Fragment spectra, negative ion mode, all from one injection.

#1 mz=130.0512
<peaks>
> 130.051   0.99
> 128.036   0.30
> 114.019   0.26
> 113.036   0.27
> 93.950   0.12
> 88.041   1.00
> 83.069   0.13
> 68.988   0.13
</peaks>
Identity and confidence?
Ion formula C5H8NO3-; adduct and structure open. Likely class: Carboxylic acids and derivatives. Eluted at 532 s. Energy setting: 40.
Annotated peaks: m/z 88.041 C3H6NO2- (loss of C2H2O) | m/z 114.019 C4H4NO3- (loss of CH4) | m/z 130.051 precursor

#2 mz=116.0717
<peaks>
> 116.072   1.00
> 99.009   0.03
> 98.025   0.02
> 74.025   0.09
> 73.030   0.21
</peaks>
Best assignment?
Ion formula C5H10NO2-; adduct and structure open. Likely class: Carboxylic acids and derivatives. Eluted at 533 s. Energy setting: 40.
Annotated peaks: m/z 73.030 C3H5O2- (loss of C2H5N) | m/z 74.025 C2H4NO2- (loss of C3H6) | m/z 116.072 precursor

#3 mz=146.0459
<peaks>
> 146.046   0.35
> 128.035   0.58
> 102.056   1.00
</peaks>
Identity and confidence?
Best structure, with high confidence: glutamic acid, NC(CCC(=O)O)C(=O)O (C5H9NO4, [M-H]-). Likely class: Carboxylic acids and derivatives. Eluted at 533 s. Energy setting: 40.
Annotated peaks: m/z 102.056 C4H8NO2- (loss of CO2) | m/z 128.035 C5H6NO3- (loss of H2O) | m/z 146.046 precursor
Possible structures for C5H9NO4 [M-H]- (probability): glutamic acid, NC(CCC(=O)O)C(=O)O, p=0.96 | other, p=0.04

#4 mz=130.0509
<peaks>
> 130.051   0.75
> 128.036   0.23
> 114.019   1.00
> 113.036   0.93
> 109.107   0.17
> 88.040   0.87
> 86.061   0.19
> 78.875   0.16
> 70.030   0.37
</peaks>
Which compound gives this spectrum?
Ion formula C5H8NO3-; adduct and structure open. Likely class: Carboxylic acids and derivatives. Eluted at 543 s. Energy setting: 40.
Annotated peaks: m/z 70.030 C3H4NO- (loss of C2H4O2) | m/z 86.061 C4H8NO- (loss of CO2) | m/z 88.040 C3H6NO2- (loss of C2H2O) | m/z 114.019 C4H4NO3- (loss of CH4) | m/z 130.051 precursor

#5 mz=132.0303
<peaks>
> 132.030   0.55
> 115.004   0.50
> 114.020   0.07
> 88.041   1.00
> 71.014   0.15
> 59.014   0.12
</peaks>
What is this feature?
Ion formula C4H6NO4-; adduct and structure open. Likely class: Carboxylic acids and derivatives. Eluted at 546 s. Energy setting: 40.
Annotated peaks: m/z 59.014 C2H3O2- (loss of C2H3NO2) | m/z 71.014 C3H3O2- (loss of CH3NO2) | m/z 88.041 C3H6NO2- (loss of CO2) | m/z 114.020 C4H4NO3- (loss of H2O) | m/z 115.004 C4H3O4- (loss of NH3) | m/z 132.030 precursor

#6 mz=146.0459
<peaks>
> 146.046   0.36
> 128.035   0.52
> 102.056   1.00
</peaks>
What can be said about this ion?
Best structure, with high confidence: glutamic acid, NC(CCC(=O)O)C(=O)O (C5H9NO4, [M-H]-). Likely class: Carboxylic acids and derivatives. Eluted at 545 s. Energy setting: 40.
Annotated peaks: m/z 102.056 C4H8NO2- (loss of CO2) | m/z 128.035 C5H6NO3- (loss of H2O) | m/z 146.046 precursor
Possible structures for C5H9NO4 [M-H]- (probability): glutamic acid, NC(CCC(=O)O)C(=O)O, p=0.95 | other, p=0.05

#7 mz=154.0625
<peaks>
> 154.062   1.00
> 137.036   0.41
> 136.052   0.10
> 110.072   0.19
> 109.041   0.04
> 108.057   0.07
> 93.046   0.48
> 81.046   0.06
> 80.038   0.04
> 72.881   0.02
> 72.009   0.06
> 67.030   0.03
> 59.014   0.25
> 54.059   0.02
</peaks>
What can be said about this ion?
[M-H]- of histidine (C6H9N3O2); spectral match. NC(Cc1cnc[nH]1)C(=O)O. (Carboxylic acids and derivatives). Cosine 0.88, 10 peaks. Eluted at 552 s. Energy setting: 40.
Annotated peaks: m/z 67.030 C3H3N2- (loss of C3H5NO2) | m/z 72.009 C2H2NO2- (loss of C4H6N2) | m/z 81.046 C4H5N2- from *Cc1cnc[nH]1 | m/z 93.046 C5H5N2- (loss of CH3NO2) | m/z 108.057 C5H6N3- (loss of CH2O2) | m/z 109.041 C5H5N2O- (loss of CH3NO) | m/z 110.072 C5H8N3- (loss of CO2) | m/z 136.052 C6H6N3O- (loss of H2O) | m/z 137.036 C6H5N2O2- (loss of NH3) | m/z 154.062 precursor

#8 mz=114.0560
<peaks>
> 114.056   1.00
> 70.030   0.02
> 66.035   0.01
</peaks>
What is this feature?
Ion formula C5H8NO2-; adduct and structure open. Eluted at 539 s. Energy setting: 40.
Annotated peaks: m/z 66.035 C4H4N- (loss of CH4O2) | m/z 70.030 C3H4NO- (loss of C2H4O) | m/z 114.056 precursor

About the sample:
Organism or sample type: Mus musculus
MS platform: Thermo Q Exactive Orbitrap
Genotype: myeloid Arg1 knockout (LysM-Cre; Arg1fl/fl)
Material: tumor interstitial fluid (pancreatic ductal adenocarcinoma)
Sample: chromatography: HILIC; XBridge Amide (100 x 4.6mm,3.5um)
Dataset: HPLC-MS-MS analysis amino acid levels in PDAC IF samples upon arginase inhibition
